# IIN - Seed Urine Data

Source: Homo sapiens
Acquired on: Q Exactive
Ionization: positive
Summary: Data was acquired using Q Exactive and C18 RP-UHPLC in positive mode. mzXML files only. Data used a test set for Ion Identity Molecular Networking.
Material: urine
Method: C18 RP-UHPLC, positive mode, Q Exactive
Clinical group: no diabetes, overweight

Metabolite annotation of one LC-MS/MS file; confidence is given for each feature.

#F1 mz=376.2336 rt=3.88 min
strong (>30%): 167.1067 [C10H15O2+] 259.1691 [C17H23O2+ (CH11NO5 lost)] 277.1793 [C17H25O3+ (CH9NO4 lost)] 287.1634 [C18H23O3+ (H11NO4 lost)] 295.1898 [C17H27O4+ (CH7NO3 lost)] 305.1741 [C18H25O4+ (H9NO3 lost)]
medium (5-30%): 81.0699 [C6H9+] 95.0855 [C7H11+] 121.1011 [C9H13+] 131.0856 [C10H11+] 133.1017 [C10H13+] 139.0752 [C8H11O2+] 145.1012 [C11H13+] 161.0962 [C11H13O+] 175.1120 [C12H15O+] 223.1491 241.1591 [C17H21O+ (CH13NO6 lost)] 260.1732 269.1530 296.1250 323.1855 [C18H27O5+ (2 H2O + NH3 lost)] 341.1962 [C18H29O6+ (H2O + NH3 lost)]
Assignment: Ion C18H34NO7+, likely [M+NH4]+ of C18H30O7; structure open.

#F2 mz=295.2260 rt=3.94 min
strong (>30%): 67.0545 [C5H7+] 79.0542 [C6H7+] 81.0700 [C6H9+] 93.0699 [C7H9+] 95.0855 [C7H11+] 105.0698 [C8H9+ (C10H22O3 lost)] 107.0855 [C8H11+ (C10H20O3 lost)] 109.1012 [C8H13+ (C10H18O3 lost)] 119.0854 [C9H11+ (C9H20O3 lost)] 121.1011 [C9H13+ (C9H18O3 lost)] 131.0855 [C10H11+ (C8H20O3 lost)] 133.1013 [C10H13+ (C8H18O3 lost)] 135.1165 [C10H15+ (C8H16O3 lost)] 145.1012 [C11H13+ (C7H18O3 lost)] 147.1169 [C11H15+ (C7H16O3 lost)] 149.0962 [C10H13O+ (C8H18O2 lost)] 175.1480 [C13H19+ (C5H12O3 lost)] 231.1380 241.1228 259.1330 277.1445 277.2148 [C18H29O2+ (H2O lost)]
Assignment: Ion formula C18H31O3+; adduct and structure open.

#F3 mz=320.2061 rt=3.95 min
strong (>30%): 231.1377 [C15H19O2+ (H11NO4 lost)] 249.1480 [C15H21O3+ (H9NO3 lost)] 267.1587 [C15H23O4+ (2 H2O + NH3 lost)] 303.1803 [C15H27O6+ (NH3 lost)]
medium (5-30%): 81.0699 [C6H9+] 93.0698 [C7H9+] 95.0854 [C7H11+] 105.0697 [C8H9+] 107.0851 [C8H11+] 119.0852 [C9H11+] 121.1009 [C9H13+ (C6H17NO6 lost)] 123.0800 [C8H11O+ (C7H19NO5 lost)] 133.1013 [C10H13+ (C5H17NO6 lost)] 147.0805 [C10H11O+ (C5H19NO5 lost)] 175.1481 [C13H19+ (C2H11NO6 lost)] 185.1322 [C14H17+ (CH13NO6 lost)] 203.1430 [C14H19O+ (CH11NO5 lost)] 213.1282 221.1533 [C14H21O2+ (CH9NO4 lost)] 250.1518 268.1621 285.1696 [C15H25O5+ (H2O + NH3 lost)]
Assignment: Ion formula C15H30NO6+; adduct and structure open.

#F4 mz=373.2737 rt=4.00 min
strong (>30%): 81.0700 [C6H9+] 85.0285 [C4H5O2+] 95.0855 [C7H11+] 107.0856 [C8H11+] 119.0854 [C9H11+] 133.1011 [C10H13+] 135.1167 [C10H15+] 137.1324 [C10H17+] 147.1169 [C11H15+] 161.1325 [C12H17+] 179.1430 [C12H19O+ (C12H18O2 lost)] 271.0851 289.0955 337.2523 [C24H33O+ (2 H2O lost)] 355.2632 [C24H35O2+ (H2O lost)] 373.2744 [C24H37O3+ precursor]
medium (5-30%): 67.0546 [C5H7+] 105.0698 [C8H9+] 121.1012 [C9H13+] 145.1012 [C11H13+] 159.1168 [C12H15+] 211.1485 [C16H19+ (C8H18O3 lost)]
Assignment: Ion formula C24H37O3+; adduct and structure open. Class: Steroids and steroid derivatives.
Ranked candidates for C24H38O4 [M+H-H2O]+: 3alpha,12beta-Dihydroxy-5beta-chol-9(11)-en-24-oic Acid, CC(CCC(=O)O)C1CCC2C3CCC4CC(O)CCC4(C)C3=CC(O)C12C, p=0.10; none of these, p=0.90

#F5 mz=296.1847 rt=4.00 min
strong (>30%): 71.0858 [C5H11+] 120.0808 [C8H10N+ (C8H16O4 lost)] 180.1019 [C10H14NO2+ (C6H12O2 lost)] 296.1849 [C16H26NO4+ precursor]
medium (5-30%): 61.0400 67.0545 [C5H7+] 79.0544 [C6H7+] 81.0700 [C6H9+] 91.0543 [C7H7+] 93.0699 [C7H9+] 94.0650 [C6H8N+] 95.0855 [C7H11+] 99.0804 [C6H11O+ (C10H15NO3 lost)] 118.0649 [C8H8N+ (C8H18O4 lost)] 130.0500 [C5H8NO3+ (C11H18O lost)] 138.0550 [C7H8NO2+ (C9H18O2 lost)] 162.0913 [C10H12NO+ (C6H14O3 lost)] 164.0706 [C9H10NO2+ (C7H16O2 lost)] 178.0861 [C10H12NO2+ (C6H14O2 lost)] 218.1540 [C14H20NO+ (C2H6O3 lost)] 278.1748 [C16H24NO3+ (H2O lost)] 279.1846
Assignment: Precursor ion composition C16H26NO4+; no structure assigned.

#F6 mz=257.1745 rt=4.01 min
strong (>30%): 67.0545 [C5H7+ (C9H18O4 lost)] 81.0700 [C6H9+ (C8H16O4 lost)] 95.0855 [C7H11+ (C7H14O4 lost)] 119.0853 [C9H11+ (C5H14O4 lost)] 123.1167 [C9H15+ (C5H10O4 lost)] 133.1012 [C10H13+ (C4H12O4 lost)] 161.1326 [C12H17+ (C2H8O4 lost)] 175.1479 [C13H19+ (CH6O4 lost)] 193.1591 [C13H21O+ (CH2O2 + H2O lost)] 203.1433 [C14H19O+ (3 H2O lost)] 221.1537 [C14H21O2+ (2 H2O lost)]
medium (5-30%): 61.0401 85.0283 [C4H5O2+ (C10H20O2 lost)] 93.0699 [C7H9+ (C7H16O4 lost)] 105.0699 [C8H9+ (C6H16O4 lost)] 107.0855 [C8H11+ (C6H14O4 lost)] 109.1010 [C8H13+ (C6H12O4 lost)] 121.1011 [C9H13+ (C5H12O4 lost)] 147.1164 [C11H15+ (C3H10O4 lost)] 179.1429 [C12H19O+ (C2H6O3 lost)] 185.1327 [C14H17+ (H8O4 lost)] 239.1631 [C14H23O3+ (H2O lost)]
Assignment: Ion formula C14H25O4+; adduct and structure open.

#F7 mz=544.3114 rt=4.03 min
strong (>30%): 141.0181 [C6H5O4+] 253.1950 [C19H25+] 271.2058 [C19H27O+] 279.2106 [C21H27+] 289.2142 297.2205 [C21H29O+] 315.2316 [C21H31O2+] 333.2410 [C21H33O3+]
medium (5-30%): 61.0401 81.0701 [C6H9+] 85.0284 [C4H5O2+] 95.0856 [C7H11+] 114.0663 135.1167 [C10H15+] 145.1012 [C11H13+] 147.1167 [C11H15+] 255.2109 [C19H27+] 272.2078 273.2200 [C19H29O+] 290.2181 350.2396 429.2271 [C25H33O6+ (C2H13NO4 lost)]
Assignment: Ion C27H46NO10+, likely [M+NH4]+ of C27H42O10; structure open. Class: Steroids and steroid derivatives.

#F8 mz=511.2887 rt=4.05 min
strong (>30%): 281.2259 [C21H29+] 299.2361 [C21H31O+] 317.2466 [C21H33O2+ (C6H10O7 lost)] 335.2187
medium (5-30%): 81.0700 [C6H9+] 95.0855 [C7H11+] 121.1011 [C9H13+] 133.1011 [C10H13+] 135.1167 [C10H15+] 141.0182 [C6H5O4+] 145.1011 [C11H13+] 147.1167 [C11H15+] 149.1321 [C11H17+] 151.1113 [C10H15O+] 159.1166 [C12H15+] 161.1322 [C12H17+] 173.1326 [C13H17+] 187.1480 [C14H19+] 191.1437 [C13H19O+] 255.2104 [C19H27+] 300.2404 335.2579 [C21H35O3+ (C6H8O6 lost)]
Assignment: Ion C27H43O9+, likely [M+H]+ of C27H42O9; structure open. Class: Steroids and steroid derivatives.

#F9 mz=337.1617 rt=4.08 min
strong (>30%): 85.0285 [C4H5O2+] 133.1011 [C10H13+] 337.1620 [C16H26NaO6+ precursor]
medium (5-30%): 60.0812 86.0319 91.0542 [C7H7+] 105.0699 [C8H9+] 119.0855 [C9H11+] 131.0852 [C10H11+] 133.0859 [C6H13O3+] 134.1044 144.1016 147.1167 [C11H15+ (C5H11NaO6 lost)] 157.1014 [C12H13+ (C4H13NaO6 lost)] 175.1118 [C12H15O+ (C4H11NaO5 lost)] 277.1425 [C16H21O4+ (H5NaO2 lost)]
weak (<5%): 81.0700 93.0700 [C7H9+] 95.0854 177.0910 [C11H13O2+ (C5H13NaO4 lost)] 193.1221 [C12H17O2+ (C4H9NaO4 lost)] 206.0645
Assignment: Ion C16H26NaO6+, likely [M+Na]+ of C16H26O6; structure open. Another ion of the same compound would help confirm this.

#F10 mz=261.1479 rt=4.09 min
strong (>30%): 243.1388 [C16H19O2+ (H2O lost)] 261.1494 [C16H21O3+ precursor]
medium (5-30%): 61.0401 69.0703 [C5H9+ (C11H12O3 lost)] 81.0701 [C6H9+ (C10H12O3 lost)] 83.0858 [C6H11+ (C10H10O3 lost)] 91.0544 [C7H7+ (C9H14O3 lost)] 93.0699 [C7H9+ (C9H12O3 lost)] 95.0856 [C7H11+ (C9H10O3 lost)] 105.0700 [C8H9+ (C8H12O3 lost)] 109.1013 [C8H13+ (C8H8O3 lost)] 119.0852 [C9H11+ (C7H10O3 lost)] 121.1014 [C9H13+ (C7H8O3 lost)] 123.1170 [C9H15+ (C7H6O3 lost)] 131.0858 [C10H11+ (C6H10O3 lost)] 133.1009 [C10H13+ (C6H8O3 lost)] 145.1014 [C11H13+ (C5H8O3 lost)] 147.0806 [C10H11O+ (C6H10O2 lost)] 149.0957 [C10H13O+ (C6H8O2 lost)] 197.1320 [C15H17+ (CH2O2 + H2O lost)] 215.1434 [C15H19O+ (CH2O2 lost)] 225.1280 [C16H17O+ (2 H2O lost)]
Assignment: Level 4: C16H21O3+.

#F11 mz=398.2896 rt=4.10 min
strong (>30%): 85.0285 [C4H5O2+] 95.0855 [C7H11+] 109.1011 [C8H13+] 221.1536 [C14H21O2+ (C8H19NO3 lost)] 380.2797 [C22H38NO4+ (H2O lost)] 398.2921 [C22H40NO5+ precursor]
medium (5-30%): 60.0812 [C3H10N+] 69.0702 [C5H9+] 81.0700 [C6H9+] 85.0649 [C5H9O+] 93.0700 [C7H9+] 107.0856 [C8H11+] 119.0855 [C9H11+] 121.1011 [C9H13+] 123.1169 [C9H15+] 135.1168 [C10H15+] 144.1018 [C7H14NO2+] 175.1483 [C13H19+] 177.1636 [C13H21+] 193.1581 [C13H21O+] 222.1573 321.2044 [C19H29O4+ (C3H11NO lost)]
Assignment: Lipid: CAR 15:2;O (C22H39NO5, [M+H]+).

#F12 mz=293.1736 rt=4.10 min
strong (>30%): 137.0597 [C8H9O2+ (C9H16O2 lost)] 177.0910 [C11H13O2+ (C6H12O2 lost)]
medium (5-30%): 67.0546 [C5H7+] 69.0702 [C5H9+] 81.0700 [C6H9+] 93.0699 [C7H9+] 95.0856 [C7H11+ (C10H14O4 lost)] 105.0700 [C8H9+ (C9H16O4 lost)] 107.0856 [C8H11+ (C9H14O4 lost)] 109.1011 [C8H13+ (C9H12O4 lost)] 119.0853 [C9H11+ (C8H14O4 lost)] 123.1167 [C9H15+ (C8H10O4 lost)] 133.1008 [C10H13+ (C7H12O4 lost)] 145.1013 [C11H13+ (C6H12O4 lost)] 163.0753 [C10H11O2+ (C7H14O2 lost)] 189.0907 [C12H13O2+ (C5H12O2 lost)] 191.1064 [C12H15O2+ (C5H10O2 lost)] 247.1689 [C16H23O2+ (CH2O2 lost)] 257.1534 [C17H21O2+ (2 H2O lost)] 275.1636 [C17H23O3+ (H2O lost)] 275.1980 293.1721 [C17H25O4+ precursor]
Assignment: Ion C17H25O4+, likely [M+H]+ of C17H24O4; structure open.
Ranked candidates for C17H24O4 [M+H]+: Cc1cc(O)cc2c1OC(C)(CCCC(C)C(=O)O)CC2, p=0.22; Cc1cc(O)cc2c1OC(C)(CCC=C(CO)CO)CC2, p=0.09; none of these, p=0.69

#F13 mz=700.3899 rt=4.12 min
strong (>30%): 126.0549 [C6H8NO2+] 138.0549 [C7H8NO2+] 168.0654 [C8H10NO3+] 186.0759 [C8H12NO4+] 204.0867 [C8H14NO5+]
medium (5-30%): 84.0443 [C4H6NO+] 95.0854 [C7H11+] 109.1011 [C8H13+] 135.1166 [C10H15+] 144.0654 [C6H10NO3+] 222.0970 [C8H16NO6+] 285.2580 [C21H33+]
weak (<5%): 81.0700 [C6H9+] 96.0445 98.0599 107.0855 139.0577 149.1325 [C11H17+] 161.1322 175.1486 189.1632 205.0899
Assignment: Ion formula C35H58NO13+; adduct and structure open. Class: Steroids and steroid derivatives.

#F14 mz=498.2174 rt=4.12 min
strong (>30%): 129.0181 [C5H5O4+] 157.0131 [C6H5O5+] 185.0807 [C9H13O4+]
medium (5-30%): 139.0024 147.0287 [C5H7O5+] 175.0239 [C6H7O6+] 203.0912 [C9H15O5+] 213.0756 [C10H13O5+] 231.0862 [C10H15O6+] 259.1535 [C13H23O5+] 305.1581 [C14H25O7+ (C6H11NO6 lost)]
weak (<5%): 57.0703 68.9974 85.0284 111.0076 130.0214 141.0177 158.0169 174.0397 186.0840 230.1027 447.3467
Assignment: Ion C20H36NO13+, likely [M+NH4]+ of C20H32O13; structure open.

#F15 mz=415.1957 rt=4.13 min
strong (>30%): 221.1537 [C14H21O2+ (C6H10O7 lost)]
medium (5-30%): 81.0699 [C6H9+] 119.0855 [C9H11+] 133.1013 [C10H13+] 147.1172 [C11H15+] 151.0754 [C9H11O2+] 161.1325 [C12H17+] 175.1480 [C13H19+] 193.1586 [C13H21O+] 203.1431 [C14H19O+] 222.1570 239.1638 [C14H23O3+ (C6H8O6 lost)]
weak (<5%): 93.0698 95.0855 [C7H11+] 105.0698 [C8H9+] 107.0856 [C8H11+] 109.1013 121.1011 141.0182 [C6H5O4+] 165.0907 185.1324 319.1546
Assignment: Ion C20H31O9+, likely [M+H]+ of C20H30O9; structure open.

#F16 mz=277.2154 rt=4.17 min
strong (>30%): 81.0700 [C6H9+ (C12H20O2 lost)] 93.0699 [C7H9+ (C11H20O2 lost)] 95.0855 [C7H11+ (C11H18O2 lost)] 107.0854 [C8H11+ (C10H18O2 lost)] 119.0854 [C9H11+ (C9H18O2 lost)] 121.1011 [C9H13+ (C9H16O2 lost)] 133.1011 [C10H13+ (C8H16O2 lost)] 147.1167 [C11H15+ (C7H14O2 lost)] 277.2156 [C18H29O2+ precursor]
medium (5-30%): 67.0545 [C5H7+] 69.0702 [C5H9+] 79.0544 [C6H7+ (C12H22O2 lost)] 105.0698 [C8H9+ (C10H20O2 lost)] 109.1012 [C8H13+ (C10H16O2 lost)] 131.0854 [C10H11+ (C8H18O2 lost)] 135.1167 [C10H15+ (C8H14O2 lost)] 149.1326 [C11H17+ (C7H12O2 lost)] 161.0961 175.1118 175.1478 [C13H19+ (C5H10O2 lost)] 193.1221 217.1948
Assignment: C18H30O3, [M+H-H2O]+: FA 18:3;O or an isomer (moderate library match). Belongs to fatty acid.

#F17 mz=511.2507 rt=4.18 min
strong (>30%): 335.2188 [C18H32NaO4+ (C6H8O6 lost)]
medium (5-30%): 85.0285 [C4H5O2+] 114.0663 317.2082 [C18H30NaO3+ (C6H10O7 lost)] 336.2205 511.2488 [C24H40NaO10+ precursor]
weak (<5%): 95.0853 109.1012 119.0855 131.0856 133.1007 140.0684 144.1022 145.1014 414.3013
Assignment: Ion C24H40NaO10+, likely [M+Na]+ of C24H40O10; structure open.

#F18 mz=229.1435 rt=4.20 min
strong (>30%): 133.1010 [C10H13+ (C2H8O4 lost)] 147.1167 [C11H15+ (CH6O4 lost)] 151.1118 [C10H15O+ (C2H6O3 lost)] 165.1273 [C11H17O+ (CH2O2 + H2O lost)] 175.1115 [C12H15O+ (3 H2O lost)] 193.1221 [C12H17O2+ (2 H2O lost)]
medium (5-30%): 61.0400 70.0653 81.0699 [C6H9+ (C6H12O4 lost)] 87.0442 [C4H7O2+ (C8H14O2 lost)] 91.0542 [C7H7+ (C5H14O4 lost)] 95.0856 [C7H11+ (C5H10O4 lost)] 105.0699 [C8H9+ (C4H12O4 lost)] 107.0854 [C8H11+ (C4H10O4 lost)] 109.1012 [C8H13+ (C4H8O4 lost)] 119.0855 [C9H11+ (C3H10O4 lost)] 123.1165 [C9H15+ (C3H6O4 lost)] 131.0855 [C10H11+ (C2H10O4 lost)] 157.1014 [C12H13+ (H8O4 lost)] 158.9876 169.1219 [C10H17O2+ (C2H4O2 lost)] 229.1436 [C12H21O4+ precursor]
Assignment: Formula C12H20O4 ([M+H]+), rings plus double bonds: 3. No structure assigned.

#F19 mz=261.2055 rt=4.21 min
strong (>30%): 67.0545 [C5H7+ (C9H22O4 lost)] 81.0700 [C6H9+ (C8H20O4 lost)] 95.0855 [C7H11+ (C7H18O4 lost)] 97.1012 [C7H13+ (C7H16O4 lost)] 109.1012 [C8H13+ (C6H16O4 lost)] 123.1167 [C9H15+ (C5H14O4 lost)] 189.1637 [C14H21+ (H8O4 lost)] 197.1899 [C13H25O+ (CH2O2 + H2O lost)] 200.2007
medium (5-30%): 55.0547 [C4H7+] 69.0702 [C5H9+ (C9H20O4 lost)] 71.0494 [C4H7O+ (C10H22O3 lost)] 83.0856 [C6H11+ (C8H18O4 lost)] 93.0699 [C7H9+ (C7H20O4 lost)] 107.0854 [C8H11+ (C6H18O4 lost)] 119.0855 [C9H11+ (C5H18O4 lost)] 133.1011 [C10H13+ (C4H16O4 lost)] 147.1168 [C11H15+ (C3H14O4 lost)] 179.1792 [C13H23+ (CH6O4 lost)] 201.2044 207.1744 [C14H23O+ (3 H2O lost)] 225.1850 [C14H25O2+ (2 H2O lost)]
Assignment: Ion C14H29O4+, likely [M+H]+ of C14H28O4; structure open.
Ranked candidates for C14H28O4 [M+H]+: 2,14-dihydroxytetradecanoic acid, O=C(O)C(O)CCCCCCCCCCCCO, p=0.43; none of these, p=0.57

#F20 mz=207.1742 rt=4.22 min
strong (>30%): 81.0700 [C6H9+ (C8H14O lost)] 84.9598 95.0856 [C7H11+ (C7H12O lost)] 119.0854 [C9H11+ (C5H12O lost)] 133.1011 [C10H13+ (C4H10O lost)] 189.1637 [C14H21+ (H2O lost)] 207.1744 [C14H23O+ precursor]
medium (5-30%): 55.0547 [C4H7+ (C10H16O lost)] 67.0545 [C5H7+ (C9H16O lost)] 83.0856 [C6H11+ (C8H12O lost)] 91.0542 [C7H7+ (C7H16O lost)] 93.0699 [C7H9+ (C7H14O lost)] 105.0699 [C8H9+ (C6H14O lost)] 107.0854 [C8H11+ (C6H12O lost)] 109.1011 [C8H13+ (C6H10O lost)] 121.1010 [C9H13+ (C5H10O lost)] 137.0962 [C9H13O+ (C5H10 lost)] 147.0801 147.1169 [C11H15+ (C3H8O lost)] 161.1324 [C12H17+ (C2H6O lost)] 167.0563 190.1076
Assignment: Ion formula C14H23O+; adduct and structure open.
